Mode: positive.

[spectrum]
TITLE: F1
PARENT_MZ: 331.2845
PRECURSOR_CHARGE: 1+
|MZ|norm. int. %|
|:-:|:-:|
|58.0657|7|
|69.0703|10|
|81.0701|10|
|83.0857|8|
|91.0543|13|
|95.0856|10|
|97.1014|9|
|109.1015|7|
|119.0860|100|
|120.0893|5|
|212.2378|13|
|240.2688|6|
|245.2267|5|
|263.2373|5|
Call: Ion C19H39O4+, likely [M+H]+ of C19H38O4; structure open. Elutes at 5.4 min.
Peak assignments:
  m/z 69.0703 C5H9+
  m/z 81.0701 C6H9+
  m/z 83.0857 C6H11+
  m/z 91.0543 C7H7+
  m/z 95.0856 C7H11+
  m/z 97.1014 C7H13+
  m/z 109.1015 C8H13+
  m/z 119.0860 C9H11+
  m/z 245.2267 C18H29+ loss of CH10O4
  m/z 263.2373 C18H31O+ loss of CH8O3
Ranked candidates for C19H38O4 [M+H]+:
  methyl 9,10-dihydroxyoctadecanoate, CCCCCCCCC(O)C(O)CCCCCCCC(=O)OC: 0.10
  other: 0.90

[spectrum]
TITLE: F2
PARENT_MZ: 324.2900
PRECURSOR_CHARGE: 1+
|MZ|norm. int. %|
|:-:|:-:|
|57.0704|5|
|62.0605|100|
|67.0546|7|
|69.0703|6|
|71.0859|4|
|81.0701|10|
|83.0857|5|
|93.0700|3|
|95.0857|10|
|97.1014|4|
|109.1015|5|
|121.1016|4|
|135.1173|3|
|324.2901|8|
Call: [M+H]+ of NAE 18:2, C20H37NO2. Elutes at 5.4 min.
Peak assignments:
  m/z 57.0704 C4H9+
  m/z 62.0605 C2H8NO+
  m/z 67.0546 C5H7+
  m/z 69.0703 C5H9+
  m/z 71.0859 C5H11+
  m/z 81.0701 C6H9+
  m/z 83.0857 C6H11+
  m/z 95.0857 C7H11+
  m/z 109.1015 C8H13+
  m/z 324.2901 C20H38NO2+ precursor

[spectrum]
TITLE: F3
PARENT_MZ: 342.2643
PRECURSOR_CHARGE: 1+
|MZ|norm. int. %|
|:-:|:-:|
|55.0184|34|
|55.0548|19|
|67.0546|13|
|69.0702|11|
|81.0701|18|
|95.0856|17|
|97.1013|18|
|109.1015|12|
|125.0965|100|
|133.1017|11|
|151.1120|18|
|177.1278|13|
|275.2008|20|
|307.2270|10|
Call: The ion is C19H36NO4+. Elutes at 5.4 min.
Peak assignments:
  m/z 55.0184 C3H3O+
  m/z 55.0548 C4H7+
  m/z 67.0546 C5H7+
  m/z 69.0702 C5H9+
  m/z 81.0701 C6H9+
  m/z 95.0856 C7H11+
  m/z 97.1013 C7H13+
  m/z 109.1015 C8H13+
  m/z 125.0965 C8H13O+
  m/z 133.1017 C10H13+
  m/z 151.1120 C10H15O+
  m/z 177.1278 C12H17O+
  m/z 275.2008 C18H27O2+ loss of CH9NO2
  m/z 307.2270 C19H31O3+ loss of H2O + NH3

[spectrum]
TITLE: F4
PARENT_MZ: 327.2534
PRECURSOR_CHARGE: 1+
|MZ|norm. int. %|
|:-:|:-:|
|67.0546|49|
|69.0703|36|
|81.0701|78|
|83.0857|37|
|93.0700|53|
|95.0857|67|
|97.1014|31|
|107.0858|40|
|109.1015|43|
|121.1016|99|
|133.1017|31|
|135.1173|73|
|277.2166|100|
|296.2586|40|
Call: The ion is C19H35O4+. Elutes at 5.5 min.
Peak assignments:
  m/z 67.0546 C5H7+
  m/z 69.0703 C5H9+
  m/z 81.0701 C6H9+
  m/z 83.0857 C6H11+
  m/z 93.0700 C7H9+
  m/z 95.0857 C7H11+
  m/z 97.1014 C7H13+
  m/z 107.0858 C8H11+
  m/z 109.1015 C8H13+
  m/z 121.1016 C9H13+
  m/z 133.1017 C10H13+
  m/z 135.1173 C10H15+
  m/z 277.2166 C18H29O2+ loss of CH6O2

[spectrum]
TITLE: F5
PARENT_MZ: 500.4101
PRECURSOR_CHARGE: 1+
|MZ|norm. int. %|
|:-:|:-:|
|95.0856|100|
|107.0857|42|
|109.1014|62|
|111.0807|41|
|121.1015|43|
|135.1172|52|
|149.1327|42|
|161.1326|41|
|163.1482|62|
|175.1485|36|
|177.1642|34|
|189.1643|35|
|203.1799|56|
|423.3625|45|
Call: Tentative composition C32H54NO3+. Elutes at 5.5 min.
Peak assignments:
  m/z 95.0856 C7H11+
  m/z 107.0857 C8H11+
  m/z 109.1014 C8H13+
  m/z 111.0807 C7H11O+
  m/z 121.1015 C9H13+
  m/z 135.1172 C10H15+
  m/z 149.1327 C11H17+
  m/z 161.1326 C12H17+
  m/z 163.1482 C12H19+
  m/z 175.1485 C13H19+
  m/z 177.1642 C13H21+
  m/z 189.1643 C14H21+
  m/z 203.1799 C15H23+
  m/z 423.3625 C30H47O+ loss of C2H7NO2

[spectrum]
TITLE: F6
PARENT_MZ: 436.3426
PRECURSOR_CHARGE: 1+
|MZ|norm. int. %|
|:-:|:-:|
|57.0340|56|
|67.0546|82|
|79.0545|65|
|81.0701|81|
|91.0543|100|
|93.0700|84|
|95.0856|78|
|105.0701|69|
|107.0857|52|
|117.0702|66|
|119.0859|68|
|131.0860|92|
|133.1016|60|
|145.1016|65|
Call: The ion is C26H46NO4+. Elutes at 5.5 min.
Peak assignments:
  m/z 57.0340 C3H5O+
  m/z 67.0546 C5H7+
  m/z 79.0545 C6H7+
  m/z 81.0701 C6H9+
  m/z 91.0543 C7H7+
  m/z 93.0700 C7H9+
  m/z 95.0856 C7H11+
  m/z 105.0701 C8H9+
  m/z 107.0857 C8H11+
  m/z 117.0702 C9H9+
  m/z 119.0859 C9H11+
  m/z 131.0860 C10H11+
  m/z 133.1016 C10H13+
  m/z 145.1016 C11H13+

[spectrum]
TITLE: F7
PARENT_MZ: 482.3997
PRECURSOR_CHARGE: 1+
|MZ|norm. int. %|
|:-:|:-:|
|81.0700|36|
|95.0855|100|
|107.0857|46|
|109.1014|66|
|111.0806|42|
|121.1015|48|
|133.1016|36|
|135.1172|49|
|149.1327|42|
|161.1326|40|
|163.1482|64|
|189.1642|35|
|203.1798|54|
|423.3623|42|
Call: Tentative composition C32H52NO2+. This ion alone may not settle the call. Elutes at 5.5 min.
Peak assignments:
  m/z 81.0700 C6H9+
  m/z 95.0855 C7H11+
  m/z 107.0857 C8H11+
  m/z 109.1014 C8H13+
  m/z 111.0806 C7H11O+
  m/z 121.1015 C9H13+
  m/z 133.1016 C10H13+
  m/z 135.1172 C10H15+
  m/z 149.1327 C11H17+
  m/z 161.1326 C12H17+
  m/z 163.1482 C12H19+
  m/z 189.1642 C14H21+
  m/z 203.1798 C15H23+
  m/z 423.3623 C30H47O+ loss of C2H5NO

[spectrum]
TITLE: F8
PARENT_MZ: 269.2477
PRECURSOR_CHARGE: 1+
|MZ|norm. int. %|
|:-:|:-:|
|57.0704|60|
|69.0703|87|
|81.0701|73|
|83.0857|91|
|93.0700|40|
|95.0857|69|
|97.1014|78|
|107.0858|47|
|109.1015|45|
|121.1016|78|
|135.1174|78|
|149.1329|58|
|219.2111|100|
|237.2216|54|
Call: The ion is C17H33O2+. Class: Fatty Acyls. Elutes at 5.5 min.
Peak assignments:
  m/z 57.0704 C4H9+
  m/z 69.0703 C5H9+
  m/z 81.0701 C6H9+
  m/z 83.0857 C6H11+
  m/z 93.0700 C7H9+
  m/z 95.0857 C7H11+
  m/z 97.1014 C7H13+
  m/z 107.0858 C8H11+
  m/z 109.1015 C8H13+
  m/z 121.1016 C9H13+
  m/z 135.1174 C10H15+
  m/z 219.2111 C16H27+ loss of CH6O2
  m/z 237.2216 C16H29O+ loss of CH4O
Ranked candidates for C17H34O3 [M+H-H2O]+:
  methyl 7-hydroxyhexadecanoate, CCCCCCCCCC(O)CCCCCC(=O)OC: 0.07
  methyl 10-hydroxyhexadecanoate, CCCCCCC(O)CCCCCCCCC(=O)OC: 0.07
  methyl 8-hydroxyhexadecanoate, CCCCCCCCC(O)CCCCCCC(=O)OC: 0.06
  methyl 6-hydroxyhexadecanoate, CCCCCCCCCCC(O)CCCCC(=O)OC: 0.05
  methyl 9-hydroxyhexadecanoate, CCCCCCCC(O)CCCCCCCC(=O)OC: 0.03
  other: 0.72

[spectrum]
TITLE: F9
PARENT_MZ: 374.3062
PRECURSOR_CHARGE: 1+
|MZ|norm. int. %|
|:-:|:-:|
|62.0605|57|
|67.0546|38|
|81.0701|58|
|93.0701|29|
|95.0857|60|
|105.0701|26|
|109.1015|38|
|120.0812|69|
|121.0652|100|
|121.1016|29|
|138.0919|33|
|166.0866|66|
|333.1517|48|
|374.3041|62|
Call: NAE 22:5, C24H39NO2, [M+H]+; N-acylethanolamine by its class-specific fragments. Elutes at 5.5 min.
Peak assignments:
  m/z 62.0605 C2H8NO+
  m/z 67.0546 C5H7+
  m/z 81.0701 C6H9+
  m/z 93.0701 C7H9+
  m/z 95.0857 C7H11+
  m/z 105.0701 C8H9+
  m/z 109.1015 C8H13+
  m/z 120.0812 C8H10N+
  m/z 121.0652 C8H9O+
  m/z 121.1016 C9H13+
  m/z 138.0919 C8H12NO+
  m/z 166.0866 C9H12NO2+
  m/z 374.3041 C24H40NO2+ precursor

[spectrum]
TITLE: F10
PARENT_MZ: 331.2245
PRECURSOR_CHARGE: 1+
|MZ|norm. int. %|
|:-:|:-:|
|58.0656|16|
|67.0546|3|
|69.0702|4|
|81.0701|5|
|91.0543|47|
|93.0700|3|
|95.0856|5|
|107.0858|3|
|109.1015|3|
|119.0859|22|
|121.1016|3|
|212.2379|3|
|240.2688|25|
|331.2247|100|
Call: The ion is C19H32NaO3+. This ion alone may not settle the call. Elutes at 5.6 min.
Peak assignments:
  m/z 67.0546 C5H7+
  m/z 69.0702 C5H9+
  m/z 81.0701 C6H9+
  m/z 91.0543 C7H7+
  m/z 93.0700 C7H9+
  m/z 95.0856 C7H11+
  m/z 107.0858 C8H11+
  m/z 109.1015 C8H13+
  m/z 119.0859 C9H11+
  m/z 121.1016 C9H13+
  m/z 331.2247 C19H32NaO3+ precursor

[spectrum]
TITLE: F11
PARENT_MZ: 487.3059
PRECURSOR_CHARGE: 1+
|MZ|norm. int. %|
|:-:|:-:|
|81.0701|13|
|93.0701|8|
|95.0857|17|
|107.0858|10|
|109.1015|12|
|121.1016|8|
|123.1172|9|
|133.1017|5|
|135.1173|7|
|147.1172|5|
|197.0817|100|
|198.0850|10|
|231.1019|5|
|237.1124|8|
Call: The ion is C29H43O6+. Class: Prenol lipids. Elutes at 5.6 min.
Peak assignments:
  m/z 81.0701 C6H9+
  m/z 93.0701 C7H9+
  m/z 95.0857 C7H11+
  m/z 107.0858 C8H11+
  m/z 109.1015 C8H13+
  m/z 121.1016 C9H13+
  m/z 123.1172 C9H15+
  m/z 133.1017 C10H13+
  m/z 135.1173 C10H15+
  m/z 147.1172 C11H15+
  m/z 197.0817 C10H13O4+
  m/z 231.1019 C14H15O3+
  m/z 237.1124 C13H17O4+

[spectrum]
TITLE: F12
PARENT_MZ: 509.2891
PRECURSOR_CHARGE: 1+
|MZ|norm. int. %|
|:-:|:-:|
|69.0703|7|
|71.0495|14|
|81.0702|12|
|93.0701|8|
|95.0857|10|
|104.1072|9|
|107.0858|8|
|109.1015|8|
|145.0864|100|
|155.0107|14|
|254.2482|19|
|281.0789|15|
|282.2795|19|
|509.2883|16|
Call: The ion is C29H42NaO6+. This ion alone may not settle the call. Elutes at 5.6 min.
Peak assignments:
  m/z 69.0703 C5H9+
  m/z 71.0495 C4H7O+
  m/z 81.0702 C6H9+
  m/z 93.0701 C7H9+
  m/z 95.0857 C7H11+
  m/z 107.0858 C8H11+
  m/z 109.1015 C8H13+
  m/z 145.0864 C7H13O3+
  m/z 281.0789 C15H14NaO4+
  m/z 509.2883 C29H42NaO6+ precursor

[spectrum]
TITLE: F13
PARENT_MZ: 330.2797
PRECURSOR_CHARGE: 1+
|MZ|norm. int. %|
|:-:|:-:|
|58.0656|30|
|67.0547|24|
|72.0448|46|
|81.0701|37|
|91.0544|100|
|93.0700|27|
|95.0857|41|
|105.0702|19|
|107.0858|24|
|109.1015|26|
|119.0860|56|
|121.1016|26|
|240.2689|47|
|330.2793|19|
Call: The ion is C22H36NO+. Elutes at 5.6 min.
Peak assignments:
  m/z 58.0656 C3H8N+
  m/z 67.0547 C5H7+
  m/z 72.0448 C3H6NO+
  m/z 81.0701 C6H9+
  m/z 91.0544 C7H7+
  m/z 93.0700 C7H9+
  m/z 95.0857 C7H11+
  m/z 105.0702 C8H9+
  m/z 107.0858 C8H11+
  m/z 109.1015 C8H13+
  m/z 119.0860 C9H11+
  m/z 121.1016 C9H13+
  m/z 330.2793 C22H36NO+ precursor

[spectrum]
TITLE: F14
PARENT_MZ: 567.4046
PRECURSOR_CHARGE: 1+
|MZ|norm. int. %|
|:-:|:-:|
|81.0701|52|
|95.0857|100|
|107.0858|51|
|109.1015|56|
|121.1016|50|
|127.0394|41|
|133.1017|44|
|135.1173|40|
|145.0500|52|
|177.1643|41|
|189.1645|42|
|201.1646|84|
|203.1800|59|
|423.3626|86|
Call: The ion is C36H55O5+. Class: Prenol lipids. Elutes at 5.6 min.
Peak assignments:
  m/z 81.0701 C6H9+
  m/z 95.0857 C7H11+
  m/z 107.0858 C8H11+
  m/z 109.1015 C8H13+
  m/z 121.1016 C9H13+
  m/z 127.0394 C6H7O3+
  m/z 133.1017 C10H13+
  m/z 135.1173 C10H15+
  m/z 145.0500 C6H9O4+
  m/z 177.1643 C13H21+
  m/z 189.1645 C14H21+
  m/z 201.1646 C15H21+
  m/z 203.1800 C15H23+
  m/z 423.3626 C30H47O+

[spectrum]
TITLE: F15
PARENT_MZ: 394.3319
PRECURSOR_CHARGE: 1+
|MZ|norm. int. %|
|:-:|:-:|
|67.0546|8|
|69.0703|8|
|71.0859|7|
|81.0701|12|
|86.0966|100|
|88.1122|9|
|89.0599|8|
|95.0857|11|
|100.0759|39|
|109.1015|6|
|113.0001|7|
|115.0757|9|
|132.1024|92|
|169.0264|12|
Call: C24H43NO3, [M+H]+: FA 18:2 amide of leucine or an isomer (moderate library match). Double-bond position and branching are not determined. Compound class: N-acyl amide. Elutes at 5.6 min.
Peak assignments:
  m/z 67.0546 C5H7+
  m/z 69.0703 C5H9+
  m/z 71.0859 C5H11+
  m/z 81.0701 C6H9+
  m/z 86.0966 C5H12N+
  m/z 88.1122 C5H14N+
  m/z 95.0857 C7H11+
  m/z 109.1015 C8H13+
  m/z 132.1024 C6H14NO2+

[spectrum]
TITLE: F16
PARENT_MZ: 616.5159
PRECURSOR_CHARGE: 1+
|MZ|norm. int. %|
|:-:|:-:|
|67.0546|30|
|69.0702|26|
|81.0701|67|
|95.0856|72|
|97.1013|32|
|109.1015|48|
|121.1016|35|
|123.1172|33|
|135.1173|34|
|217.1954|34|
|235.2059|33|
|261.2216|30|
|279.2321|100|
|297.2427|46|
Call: The ion is C35H70NO7+. Class: Fatty Acyls. Elutes at 5.7 min.
Peak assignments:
  m/z 67.0546 C5H7+
  m/z 69.0702 C5H9+
  m/z 81.0701 C6H9+
  m/z 95.0856 C7H11+
  m/z 97.1013 C7H13+
  m/z 109.1015 C8H13+
  m/z 121.1016 C9H13+
  m/z 123.1172 C9H15+
  m/z 135.1173 C10H15+
  m/z 217.1954 C16H25+
  m/z 235.2059 C16H27O+
  m/z 261.2216 C18H29O+
  m/z 279.2321 C18H31O2+
  m/z 297.2427 C18H33O3+

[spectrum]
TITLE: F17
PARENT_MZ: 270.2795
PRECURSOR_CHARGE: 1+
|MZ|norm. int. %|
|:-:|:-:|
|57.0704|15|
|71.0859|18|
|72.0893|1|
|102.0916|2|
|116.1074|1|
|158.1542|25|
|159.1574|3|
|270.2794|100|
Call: Ion C17H36NO+, likely [M+H]+ of C17H35NO; structure open. Elutes at 5.7 min.
Peak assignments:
  m/z 57.0704 C4H9+
  m/z 71.0859 C5H11+
  m/z 102.0916 C5H12NO+
  m/z 116.1074 C6H14NO+
  m/z 158.1542 C9H20NO+
  m/z 270.2794 C17H36NO+ precursor
Ranked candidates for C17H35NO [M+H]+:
  N,N-bis(2-ethylhexyl)formamide, CCCCC(CC)CN(C=O)CC(CC)CCCC: 0.28
  N,N-dioctylformamide, CCCCCCCCN(C=O)CCCCCCCC: 0.06
  N-octylnonanamide, CCCCCCCCNC(=O)CCCCCCCC: 0.04
  other: 0.62

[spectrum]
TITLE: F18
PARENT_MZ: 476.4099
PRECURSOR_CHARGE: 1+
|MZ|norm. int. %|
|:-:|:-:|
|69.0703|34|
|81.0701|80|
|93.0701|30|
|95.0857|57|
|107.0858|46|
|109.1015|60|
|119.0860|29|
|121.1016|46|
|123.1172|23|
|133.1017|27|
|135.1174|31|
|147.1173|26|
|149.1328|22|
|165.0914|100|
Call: The ion is C30H54NO3+. Class: Prenol lipids. Elutes at 5.7 min.
Peak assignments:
  m/z 69.0703 C5H9+
  m/z 81.0701 C6H9+
  m/z 93.0701 C7H9+
  m/z 95.0857 C7H11+
  m/z 107.0858 C8H11+
  m/z 109.1015 C8H13+
  m/z 119.0860 C9H11+
  m/z 121.1016 C9H13+
  m/z 123.1172 C9H15+
  m/z 133.1017 C10H13+
  m/z 135.1174 C10H15+
  m/z 147.1173 C11H15+
  m/z 149.1328 C11H17+
  m/z 165.0914 C10H13O2+

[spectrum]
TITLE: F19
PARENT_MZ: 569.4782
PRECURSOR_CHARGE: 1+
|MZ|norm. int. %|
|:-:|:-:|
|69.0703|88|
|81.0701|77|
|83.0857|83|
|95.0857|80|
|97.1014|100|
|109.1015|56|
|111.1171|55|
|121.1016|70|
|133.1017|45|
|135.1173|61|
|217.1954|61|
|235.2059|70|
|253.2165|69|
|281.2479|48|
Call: Tentative composition C34H65O6+. Elutes at 5.7 min.
Peak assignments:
  m/z 69.0703 C5H9+
  m/z 81.0701 C6H9+
  m/z 83.0857 C6H11+
  m/z 95.0857 C7H11+
  m/z 97.1014 C7H13+
  m/z 109.1015 C8H13+
  m/z 111.1171 C8H15+
  m/z 121.1016 C9H13+
  m/z 133.1017 C10H13+
  m/z 135.1173 C10H15+
  m/z 217.1954 C16H25+
  m/z 235.2059 C16H27O+
  m/z 253.2165 C16H29O2+
  m/z 281.2479 C18H33O2+

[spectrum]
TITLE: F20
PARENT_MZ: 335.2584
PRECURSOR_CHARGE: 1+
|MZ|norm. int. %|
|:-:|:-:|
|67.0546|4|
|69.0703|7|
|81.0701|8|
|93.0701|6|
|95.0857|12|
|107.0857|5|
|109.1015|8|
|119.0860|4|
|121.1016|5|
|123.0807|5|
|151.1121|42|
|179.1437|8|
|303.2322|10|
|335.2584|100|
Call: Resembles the [M+H-H2O]+ spectrum of FA 18:3;O (m/z 277.2162); the precursor differs by +C3H6O. 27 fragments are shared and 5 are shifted. That gives C21H35O3+. The formula is firmer than the structure. Elutes at 5.8 min.
Peak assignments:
  m/z 67.0546 C5H7+
  m/z 69.0703 C5H9+
  m/z 81.0701 C6H9+
  m/z 93.0701 C7H9+
  m/z 95.0857 C7H11+
  m/z 107.0857 C8H11+
  m/z 109.1015 C8H13+
  m/z 119.0860 C9H11+
  m/z 121.1016 C9H13+
  m/z 123.0807 C8H11O+
  m/z 151.1121 C10H15O+
  m/z 179.1437 C12H19O+
  m/z 335.2584 C21H35O3+ precursor

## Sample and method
Species: Mus musculus
Mass spectrometer: Q-Exactive
Genotype: Apoe knockout
Material: feces
Dataset: ApoEKO IHC mousegut
